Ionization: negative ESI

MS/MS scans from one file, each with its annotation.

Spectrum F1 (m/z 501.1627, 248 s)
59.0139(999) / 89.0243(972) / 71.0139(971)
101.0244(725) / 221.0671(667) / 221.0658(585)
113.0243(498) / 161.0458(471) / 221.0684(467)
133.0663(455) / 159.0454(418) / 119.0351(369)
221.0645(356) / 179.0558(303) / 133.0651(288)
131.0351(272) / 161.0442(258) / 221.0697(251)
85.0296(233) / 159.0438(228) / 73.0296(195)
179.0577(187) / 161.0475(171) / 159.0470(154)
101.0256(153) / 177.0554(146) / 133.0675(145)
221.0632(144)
Ion C22H29O13-, likely [M-H]- of C22H30O13; structure open. Estimated probability 0.92.
Peak assignments: 59.0139 C2H3O2- | 71.0139 C3H3O2- | 73.0296 C3H5O2- | 85.0296 C4H5O2- | 89.0243 C3H5O3- | 101.0244 C4H5O3- | 101.0256 C4H5O3- | 113.0243 C5H5O3- | 119.0351 C4H7O4- | 133.0651 C9H9O- | 133.0663 C9H9O- | 133.0675 C9H9O- | 159.0454 C10H7O2- | 159.0470 C10H7O2- | 177.0554 C10H9O3-

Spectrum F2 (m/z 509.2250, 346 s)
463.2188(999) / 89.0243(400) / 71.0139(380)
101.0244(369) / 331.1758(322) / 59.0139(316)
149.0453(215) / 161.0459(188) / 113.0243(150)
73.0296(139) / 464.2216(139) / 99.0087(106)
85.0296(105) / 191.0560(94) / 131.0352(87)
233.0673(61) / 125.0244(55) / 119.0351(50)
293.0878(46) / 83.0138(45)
The ion is C22H37O13-. Estimated probability 0.99.
Peak assignments: 59.0139 C2H3O2- | 71.0139 C3H3O2- | 73.0296 C3H5O2- | 83.0138 C4H3O2- | 85.0296 C4H5O2- | 89.0243 C3H5O3- | 99.0087 C4H3O3- | 101.0244 C4H5O3- | 113.0243 C5H5O3- | 119.0351 C4H7O4- | 125.0244 C6H5O3- | 191.0560 C7H11O6- | 233.0673 C9H13O7- | 293.0878 C11H17O9- | 331.1758 C16H27O7- | 463.2188 C21H35O11- (loss of CH2O2)

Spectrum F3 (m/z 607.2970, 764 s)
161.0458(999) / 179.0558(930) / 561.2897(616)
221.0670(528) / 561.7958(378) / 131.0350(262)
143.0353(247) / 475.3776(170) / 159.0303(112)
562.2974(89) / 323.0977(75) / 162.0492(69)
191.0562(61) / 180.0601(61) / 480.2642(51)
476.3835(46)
The ion is C28H47O14-. Estimated probability 0.99.
Peak assignments: 191.0562 C7H11O6- | 323.0977 C12H19O10- | 561.2897 C27H45O12- (loss of CH2O2)

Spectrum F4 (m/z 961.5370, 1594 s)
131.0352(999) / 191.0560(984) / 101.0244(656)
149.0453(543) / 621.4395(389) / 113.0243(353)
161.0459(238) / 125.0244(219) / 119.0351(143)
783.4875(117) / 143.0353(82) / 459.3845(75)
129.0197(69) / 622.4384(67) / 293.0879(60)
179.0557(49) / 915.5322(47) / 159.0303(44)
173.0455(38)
The ion is C48H81O19-. Estimated probability 0.98.
Peak assignments: 101.0244 C4H5O3- | 113.0243 C5H5O3- | 119.0351 C4H7O4- | 125.0244 C6H5O3- | 129.0197 C5H5O4- | 191.0560 C7H11O6- | 293.0879 C11H17O9- | 459.3845 C30H51O3- | 621.4395 C36H61O8- | 783.4875 C42H71O13- | 915.5322 C47H79O17- (loss of CH2O2)
